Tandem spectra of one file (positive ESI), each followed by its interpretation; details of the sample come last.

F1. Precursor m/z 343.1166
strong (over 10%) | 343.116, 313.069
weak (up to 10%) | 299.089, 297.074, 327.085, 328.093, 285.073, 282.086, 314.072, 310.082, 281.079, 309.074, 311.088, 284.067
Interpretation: Tentative: Scutellarein tetramethyl ether (C19H18O6, [M+H]+), O=c1cc(-c2ccc(OC)cc2)oc2cc(OC)c(OC)c(OC)c12, or a close isomer. Could also be 7,3',4',5'-tetramethoxyflavone (COc1ccc2c(=O)cc(-c3cc(OC)c(OC)c(OC)c3)oc2c1). RT = 317 s.
Peak assignments: 281.079 C17H13O4+ (loss of C2H6O2); 285.073 C16H13O5+ (loss of C3H6O); 297.074 C17H13O5+ (loss of C2H6O); 299.089 C17H15O5+ (loss of C2H4O); 309.074 C18H13O5+ (loss of CH6O); 311.088 C18H15O5+ (loss of CH4O); 313.069 C17H13O6+ (loss of C2H6); 327.085 C18H15O6+ (loss of CH4); 343.116 precursor

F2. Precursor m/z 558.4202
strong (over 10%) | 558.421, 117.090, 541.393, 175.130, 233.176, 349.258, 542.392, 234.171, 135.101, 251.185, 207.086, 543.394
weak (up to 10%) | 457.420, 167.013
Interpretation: Composition C27H60NO10+; not identified further. (p = 0.97). RT = 320 s.
Peak assignments: 117.090 C6H13O2+; 135.101 C6H15O3+; 207.086 C8H15O6+; 251.185 C12H27O5+; 541.393 C27H57O10+ (loss of NH3); 542.392 C26H56NO10+ (loss of CH4); 558.421 precursor

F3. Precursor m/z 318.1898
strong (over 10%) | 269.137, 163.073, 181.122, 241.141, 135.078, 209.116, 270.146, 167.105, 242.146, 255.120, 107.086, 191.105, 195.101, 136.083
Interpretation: Likely formula C15H24O6 ([M+NH4]+, ion C15H28NO6+). (p = 0.95). RT = 340 s.
Peak assignments: 107.086 C8H11+; 167.105 C10H15O2+; 181.122 C11H17O2+; 191.105 C12H15O2+; 209.116 C12H17O3+; 241.141 C13H21O4+ (loss of C2H7NO2); 255.120 C13H19O5+ (loss of C2H9NO); 269.137 C14H21O5+ (loss of CH7NO)

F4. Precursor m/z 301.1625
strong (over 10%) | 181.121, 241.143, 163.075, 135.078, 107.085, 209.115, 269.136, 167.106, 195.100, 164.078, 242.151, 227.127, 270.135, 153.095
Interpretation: Likely formula C15H24O6 ([M+H]+, ion C15H25O6+). (p = 0.97). RT = 341 s.
Peak assignments: 107.085 C8H11+; 163.075 C10H11O2+; 167.106 C10H15O2+; 181.121 C11H17O2+; 195.100 C11H15O3+; 209.115 C12H17O3+ (loss of C3H8O3); 227.127 C12H19O4+ (loss of C3H6O2); 241.143 C13H21O4+ (loss of C2H4O2); 269.136 C14H21O5+ (loss of CH4O)

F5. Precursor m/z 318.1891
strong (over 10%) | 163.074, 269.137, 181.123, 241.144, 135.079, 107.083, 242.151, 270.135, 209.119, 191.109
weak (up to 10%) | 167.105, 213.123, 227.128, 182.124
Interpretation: Likely formula C15H24O6 ([M+NH4]+, ion C15H28NO6+). (p = 0.94). RT = 342 s.
Peak assignments: 135.079 C9H11O+; 163.074 C10H11O2+; 167.105 C10H15O2+; 181.123 C11H17O2+; 227.128 C12H19O4+ (loss of C3H9NO2); 241.144 C13H21O4+ (loss of C2H7NO2); 269.137 C14H21O5+ (loss of CH7NO)

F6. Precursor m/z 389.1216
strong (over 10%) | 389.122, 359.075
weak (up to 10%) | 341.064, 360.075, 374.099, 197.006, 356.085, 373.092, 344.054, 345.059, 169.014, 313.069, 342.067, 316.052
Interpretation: [M+H]+, C20H20O8, COc1ccc(-c2cc(=O)c3c(O)c(OC)c(OC)c(OC)c3o2)cc1OC, 5-Demethylnobiletin [level 2]. RT = 361 s.
Peak assignments: 197.006 C8H5O6+; 313.069 C17H13O6+ (loss of C3H8O2); 341.064 C18H13O7+ (loss of C2H8O); 359.075 C18H15O8+ (loss of C2H6); 373.092 C19H17O8+ (loss of CH4); 389.122 precursor

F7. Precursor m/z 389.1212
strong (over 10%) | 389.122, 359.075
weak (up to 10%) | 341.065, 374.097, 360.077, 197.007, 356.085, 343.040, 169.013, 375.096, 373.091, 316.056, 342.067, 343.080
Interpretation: Putatively 5-Demethylnobiletin (C20H20O8, [M+H]+): COc1ccc(-c2cc(=O)c3c(O)c(OC)c(OC)c(OC)c3o2)cc1OC. RT = 362 s.
Peak assignments: 169.013 C7H5O5+; 197.007 C8H5O6+; 341.065 C18H13O7+ (loss of C2H8O); 343.080 C18H15O7+ (loss of C2H6O); 359.075 C18H15O8+ (loss of C2H6); 373.091 C19H17O8+ (loss of CH4); 389.122 precursor

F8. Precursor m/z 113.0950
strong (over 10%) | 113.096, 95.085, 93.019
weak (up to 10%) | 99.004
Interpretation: Composition C7H13O+; not identified further. (p = 0.91). RT = 364 s.
Peak assignments: 95.085 C7H11+ (loss of H2O); 113.096 precursor

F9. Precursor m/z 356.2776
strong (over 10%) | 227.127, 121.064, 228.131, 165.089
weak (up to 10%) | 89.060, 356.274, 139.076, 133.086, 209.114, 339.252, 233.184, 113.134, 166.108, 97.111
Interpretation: Likely formula C20H34O4 ([M+NH4]+, ion C20H38NO4+). (p = 0.99). RT = 450 s.
Peak assignments: 121.064 C8H9O+; 227.127 C12H19O4+; 356.274 precursor
Structure candidates for C20H34O4 [M+NH4]+, most likely first: 57% CC(C)(C)CC(C)(C)c1ccc(OCCOCCOCCO)cc1; 43% none of these

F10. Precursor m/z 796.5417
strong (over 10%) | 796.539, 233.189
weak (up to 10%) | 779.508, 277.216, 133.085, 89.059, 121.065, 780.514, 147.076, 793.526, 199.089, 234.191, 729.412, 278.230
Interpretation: Composition C40H78NO14+; not identified further. (p = 0.96). RT = 457 s.
Peak assignments: 89.059 C4H9O2+; 121.065 C8H9O+; 133.085 C6H13O3+; 233.189 C16H25O+; 277.216 C18H29O2+; 278.230 C14H32NO4+; 779.508 C40H75O14+ (loss of NH3); 780.514 C39H74NO14+ (loss of CH4); 796.539 precursor

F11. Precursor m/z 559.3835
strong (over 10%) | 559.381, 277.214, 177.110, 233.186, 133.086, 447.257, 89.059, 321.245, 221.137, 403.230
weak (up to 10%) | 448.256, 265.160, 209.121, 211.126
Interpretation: Likely formula C30H54O9 ([M+H]+, ion C30H55O9+). (p = 0.92). RT = 458 s.
Peak assignments: 89.059 C4H9O2+; 133.086 C6H13O3+; 177.110 C8H17O4+; 221.137 C10H21O5+; 265.160 C19H21O+; 277.214 C18H29O2+; 403.230 C20H35O8+; 447.257 C22H39O9+; 559.381 precursor
Structure candidates for C30H54O9 [M+H]+, most likely first: 46% Anapoe-X-114, CC(C)(C)CC(C)(C)c1ccc(OCCOCCOCCOCCOCCOCCOCCOCCO)cc1; 54% none of these

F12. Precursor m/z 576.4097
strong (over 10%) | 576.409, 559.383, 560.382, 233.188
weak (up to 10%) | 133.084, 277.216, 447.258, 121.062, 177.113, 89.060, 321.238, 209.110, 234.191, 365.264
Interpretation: Composition C30H58NO9+; not identified further. (p = 1.00). RT = 488 s.
Peak assignments: 89.060 C4H9O2+; 133.084 C6H13O3+; 177.113 C8H17O4+; 233.188 C16H25O+; 277.216 C18H29O2+; 447.258 C22H39O9+; 559.383 C30H55O9+ (loss of NH3); 560.382 C29H54NO9+ (loss of CH4); 576.409 precursor

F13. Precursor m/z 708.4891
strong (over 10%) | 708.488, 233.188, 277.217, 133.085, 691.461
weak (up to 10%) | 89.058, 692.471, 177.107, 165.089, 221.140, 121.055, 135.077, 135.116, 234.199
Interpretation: Composition C36H70NO12+; not identified further. (p = 0.98). RT = 488 s.
Peak assignments: 89.058 C4H9O2+; 133.085 C6H13O3+; 135.116 C10H15+; 165.089 C10H13O2+; 233.188 C16H25O+; 277.217 C18H29O2+; 691.461 C36H67O12+ (loss of NH3); 708.488 precursor

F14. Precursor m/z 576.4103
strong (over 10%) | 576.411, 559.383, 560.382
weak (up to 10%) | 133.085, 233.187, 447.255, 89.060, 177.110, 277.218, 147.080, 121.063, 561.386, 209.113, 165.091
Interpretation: Composition C30H58NO9+; not identified further. Likely class: Benzene and substituted derivatives. (p = 1.00). RT = 489 s.
Peak assignments: 89.060 C4H9O2+; 121.063 C8H9O+; 133.085 C6H13O3+; 147.080 C10H11O+; 165.091 C10H13O2+; 177.110 C8H17O4+; 447.255 C22H39O9+; 559.383 C30H55O9+ (loss of NH3); 560.382 C29H54NO9+ (loss of CH4); 576.411 precursor

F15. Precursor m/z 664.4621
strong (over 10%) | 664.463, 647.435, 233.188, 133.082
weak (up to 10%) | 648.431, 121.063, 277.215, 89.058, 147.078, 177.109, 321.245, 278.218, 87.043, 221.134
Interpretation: Composition C34H66NO11+; not identified further. (p = 0.99). RT = 518 s.
Peak assignments: 87.043 C4H7O2+; 89.058 C4H9O2+; 121.063 C8H9O+; 233.188 C16H25O+; 277.215 C18H29O2+; 647.435 C34H63O11+ (loss of NH3); 648.431 C33H62NO11+ (loss of CH4); 664.463 precursor

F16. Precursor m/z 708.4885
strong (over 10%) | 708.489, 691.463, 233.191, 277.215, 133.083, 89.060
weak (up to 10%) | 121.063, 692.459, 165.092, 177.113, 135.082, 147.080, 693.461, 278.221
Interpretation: Composition C36H70NO12+; not identified further. (p = 0.98). RT = 522 s.
Peak assignments: 89.060 C4H9O2+; 121.063 C8H9O+; 147.080 C10H11O+; 165.092 C10H13O2+; 177.113 C8H17O4+; 233.191 C16H25O+; 277.215 C18H29O2+; 691.463 C36H67O12+ (loss of NH3); 692.459 C35H66NO12+ (loss of CH4); 708.489 precursor

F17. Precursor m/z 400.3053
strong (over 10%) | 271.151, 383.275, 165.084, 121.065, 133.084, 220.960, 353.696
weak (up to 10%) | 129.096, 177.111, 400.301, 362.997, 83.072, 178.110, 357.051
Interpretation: Composition C22H42NO5+; not identified further. (p = 0.92). RT = 546 s.
Peak assignments: 121.065 C8H9O+; 271.151 C14H23O5+; 383.275 C22H39O5+ (loss of NH3); 400.301 precursor

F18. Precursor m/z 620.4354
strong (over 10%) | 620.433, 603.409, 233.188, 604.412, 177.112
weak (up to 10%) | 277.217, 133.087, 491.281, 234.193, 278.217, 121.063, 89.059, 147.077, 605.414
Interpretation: Composition C32H62NO10+; not identified further. (p = 0.99). RT = 550 s.
Peak assignments: 89.059 C4H9O2+; 121.063 C8H9O+; 177.112 C8H17O4+; 233.188 C16H25O+; 277.217 C18H29O2+; 491.281 C24H43O10+; 603.409 C32H59O10+ (loss of NH3); 620.433 precursor

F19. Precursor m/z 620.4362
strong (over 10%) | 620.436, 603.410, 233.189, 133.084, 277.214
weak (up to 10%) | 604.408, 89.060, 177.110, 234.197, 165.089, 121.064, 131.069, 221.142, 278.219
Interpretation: Composition C32H62NO10+; not identified further. (p = 0.99). RT = 552 s.
Peak assignments: 89.060 C4H9O2+; 121.064 C8H9O+; 131.069 C6H11O3+; 133.084 C6H13O3+; 165.089 C10H13O2+; 177.110 C8H17O4+; 233.189 C16H25O+; 277.214 C18H29O2+; 603.410 C32H59O10+ (loss of NH3); 604.408 C31H58NO10+ (loss of CH4); 620.436 precursor

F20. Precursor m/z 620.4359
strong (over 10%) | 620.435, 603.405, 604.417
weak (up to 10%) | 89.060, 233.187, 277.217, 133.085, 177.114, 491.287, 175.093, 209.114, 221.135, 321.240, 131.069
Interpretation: Composition C32H62NO10+; not identified further. Likely class: Benzene and substituted derivatives. (p = 0.99). RT = 583 s.
Peak assignments: 89.060 C4H9O2+; 131.069 C6H11O3+; 133.085 C6H13O3+; 221.135 C10H21O5+; 233.187 C16H25O+; 277.217 C18H29O2+; 321.240 C20H33O3+; 491.287 C24H43O10+; 603.405 C32H59O10+ (loss of NH3); 620.435 precursor

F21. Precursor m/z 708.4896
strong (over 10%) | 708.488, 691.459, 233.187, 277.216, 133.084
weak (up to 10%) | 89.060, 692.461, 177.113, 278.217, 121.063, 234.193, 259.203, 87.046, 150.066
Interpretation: Composition C36H70NO12+; not identified further. (p = 0.98). RT = 589 s.
Peak assignments: 89.060 C4H9O2+; 121.063 C8H9O+; 133.084 C6H13O3+; 259.203 C18H27O+; 277.216 C18H29O2+; 691.459 C36H67O12+ (loss of NH3); 692.461 C35H66NO12+ (loss of CH4); 708.488 precursor

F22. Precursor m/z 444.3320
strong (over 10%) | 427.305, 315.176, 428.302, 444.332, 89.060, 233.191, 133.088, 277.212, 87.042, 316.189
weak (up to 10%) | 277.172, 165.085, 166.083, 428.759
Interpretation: Composition C24H46NO6+; not identified further. (p = 1.00). RT = 594 s.
Peak assignments: 87.042 C4H7O2+; 233.191 C16H25O+; 315.176 C16H27O6+; 427.305 C24H43O6+ (loss of NH3); 428.302 C23H42NO6+ (loss of CH4); 444.332 precursor

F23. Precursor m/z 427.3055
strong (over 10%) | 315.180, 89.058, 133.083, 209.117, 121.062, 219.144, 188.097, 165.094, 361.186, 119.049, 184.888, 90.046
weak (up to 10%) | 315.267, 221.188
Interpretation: Composition C24H43O6+; not identified further. This ion alone may not settle the call. (p = 0.96). RT = 638 s.
Peak assignments: 119.049 C8H7O+; 209.117 C12H17O3+; 221.188 C15H25O+; 315.180 C16H27O6+; 315.267 C22H35O+

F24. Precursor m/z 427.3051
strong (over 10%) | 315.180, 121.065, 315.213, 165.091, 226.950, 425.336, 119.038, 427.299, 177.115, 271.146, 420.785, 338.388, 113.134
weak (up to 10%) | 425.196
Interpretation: Composition C24H43O6+; not identified further. This ion alone may not settle the call. (p = 0.95). RT = 642 s.
Peak assignments: 121.065 C8H9O+; 165.091 C10H13O2+; 315.180 C16H27O6+; 315.213 C17H31O5+; 427.299 precursor

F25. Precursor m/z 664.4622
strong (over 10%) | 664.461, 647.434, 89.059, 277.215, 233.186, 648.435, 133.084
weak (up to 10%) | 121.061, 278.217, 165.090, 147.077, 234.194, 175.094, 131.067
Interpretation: Composition C34H66NO11+; not identified further. (p = 0.99). RT = 653 s.
Peak assignments: 89.059 C4H9O2+; 133.084 C6H13O3+; 165.090 C10H13O2+; 277.215 C18H29O2+; 647.434 C34H63O11+ (loss of NH3); 648.435 C33H62NO11+ (loss of CH4); 664.461 precursor

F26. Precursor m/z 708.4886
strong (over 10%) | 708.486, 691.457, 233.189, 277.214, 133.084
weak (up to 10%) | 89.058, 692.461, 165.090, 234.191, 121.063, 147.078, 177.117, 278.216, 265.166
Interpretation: Composition C36H70NO12+; not identified further. (p = 0.98). RT = 654 s.
Peak assignments: 89.058 C4H9O2+; 121.063 C8H9O+; 165.090 C10H13O2+; 233.189 C16H25O+; 277.214 C18H29O2+; 691.457 C36H67O12+ (loss of NH3); 708.486 precursor

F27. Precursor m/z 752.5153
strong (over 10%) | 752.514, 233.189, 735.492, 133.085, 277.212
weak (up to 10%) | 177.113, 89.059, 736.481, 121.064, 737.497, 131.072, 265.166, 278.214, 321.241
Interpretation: Composition C38H74NO13+; not identified further. (p = 0.99). RT = 654 s.
Peak assignments: 89.059 C4H9O2+; 121.064 C8H9O+; 133.085 C6H13O3+; 177.113 C8H17O4+; 233.189 C16H25O+; 321.241 C20H33O3+; 735.492 C38H71O13+ (loss of NH3); 736.481 C37H70NO13+ (loss of CH4); 752.514 precursor

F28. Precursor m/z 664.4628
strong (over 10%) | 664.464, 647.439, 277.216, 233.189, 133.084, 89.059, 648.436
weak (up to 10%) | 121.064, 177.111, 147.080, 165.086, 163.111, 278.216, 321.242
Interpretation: Composition C34H66NO11+; not identified further. (p = 0.99). RT = 656 s.
Peak assignments: 89.059 C4H9O2+; 121.064 C8H9O+; 133.084 C6H13O3+; 147.080 C10H11O+; 163.111 C11H15O+; 177.111 C8H17O4+; 233.189 C16H25O+; 277.216 C18H29O2+; 321.242 C20H33O3+; 647.439 C34H63O11+ (loss of NH3); 648.436 C33H62NO11+ (loss of CH4)

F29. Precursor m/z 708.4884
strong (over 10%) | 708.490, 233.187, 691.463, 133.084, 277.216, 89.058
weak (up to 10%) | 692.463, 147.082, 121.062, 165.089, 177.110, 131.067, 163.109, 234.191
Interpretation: Likely formula C36H66O12 ([M+NH4]+, ion C36H70NO12+). (p = 0.94). RT = 657 s.
Peak assignments: 89.058 C4H9O2+; 133.084 C6H13O3+; 165.089 C10H13O2+; 233.187 C16H25O+; 277.216 C18H29O2+; 691.463 C36H67O12+ (loss of NH3); 708.490 precursor
Structure candidates for C36H66O12 [M+NH4]+, most likely first: 51% Octoxynol-11, CC(C)(C)CC(C)(C)c1ccc(OCCOCCOCCOCCOCCOCCOCCOCCOCCOCCOCCO)cc1; 11% CCCCCCCCc1ccc(OCCOCCOCCOCCOCCOCCOCCOCCOCCOCCOCCO)cc1; 38% none of these

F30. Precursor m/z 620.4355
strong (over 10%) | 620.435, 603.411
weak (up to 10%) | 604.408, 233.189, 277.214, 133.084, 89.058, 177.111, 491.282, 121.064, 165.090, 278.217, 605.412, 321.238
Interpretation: Composition C32H62NO10+; not identified further. (p = 0.99). RT = 683 s.
Peak assignments: 89.058 C4H9O2+; 121.064 C8H9O+; 133.084 C6H13O3+; 165.090 C10H13O2+; 177.111 C8H17O4+; 233.189 C16H25O+; 277.214 C18H29O2+; 321.238 C20H33O3+; 491.282 C24H43O10+; 603.411 C32H59O10+ (loss of NH3); 604.408 C31H58NO10+ (loss of CH4); 620.435 precursor

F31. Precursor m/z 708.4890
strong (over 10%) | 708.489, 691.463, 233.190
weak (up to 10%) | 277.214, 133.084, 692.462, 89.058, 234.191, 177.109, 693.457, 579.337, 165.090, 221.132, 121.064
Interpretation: Composition C36H70NO12+; not identified further. (p = 0.98). RT = 688 s.
Peak assignments: 121.064 C8H9O+; 165.090 C10H13O2+; 221.132 C17H17+; 233.190 C16H25O+; 277.214 C18H29O2+; 579.337 C28H51O12+; 691.463 C36H67O12+ (loss of NH3); 692.462 C35H66NO12+ (loss of CH4); 708.489 precursor

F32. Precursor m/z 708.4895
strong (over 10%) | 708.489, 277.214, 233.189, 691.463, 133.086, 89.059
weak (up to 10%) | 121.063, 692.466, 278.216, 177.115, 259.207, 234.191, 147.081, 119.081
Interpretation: Composition C36H70NO12+; not identified further. (p = 0.98). RT = 720 s.
Peak assignments: 89.059 C4H9O2+; 121.063 C8H9O+; 133.086 C6H13O3+; 147.081 C10H11O+; 233.189 C16H25O+; 259.207 C18H27O+; 277.214 C18H29O2+; 691.463 C36H67O12+ (loss of NH3); 708.489 precursor

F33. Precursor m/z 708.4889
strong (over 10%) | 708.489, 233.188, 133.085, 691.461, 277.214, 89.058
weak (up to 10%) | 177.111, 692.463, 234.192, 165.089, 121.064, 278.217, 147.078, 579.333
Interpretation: Likely formula C36H66O12 ([M+NH4]+, ion C36H70NO12+). (p = 0.95). RT = 722 s.
Peak assignments: 89.058 C4H9O2+; 121.064 C8H9O+; 133.085 C6H13O3+; 147.078 C10H11O+; 165.089 C10H13O2+; 177.111 C8H17O4+; 233.188 C16H25O+; 277.214 C18H29O2+; 579.333 C28H51O12+; 691.461 C36H67O12+ (loss of NH3); 708.489 precursor
Structure candidates for C36H66O12 [M+NH4]+, most likely first: 51% Octoxynol-11, CC(C)(C)CC(C)(C)c1ccc(OCCOCCOCCOCCOCCOCCOCCOCCOCCOCCOCCO)cc1; 11% CCCCCCCCc1ccc(OCCOCCOCCOCCOCCOCCOCCOCCOCCOCCOCCO)cc1; 38% none of these

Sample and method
Organism: Citrus sinensis
MS platform: maXis 4G
Study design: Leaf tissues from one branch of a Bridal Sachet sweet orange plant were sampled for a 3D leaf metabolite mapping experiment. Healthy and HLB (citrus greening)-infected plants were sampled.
Material: leaf
Extract: ethanol (100%)
Data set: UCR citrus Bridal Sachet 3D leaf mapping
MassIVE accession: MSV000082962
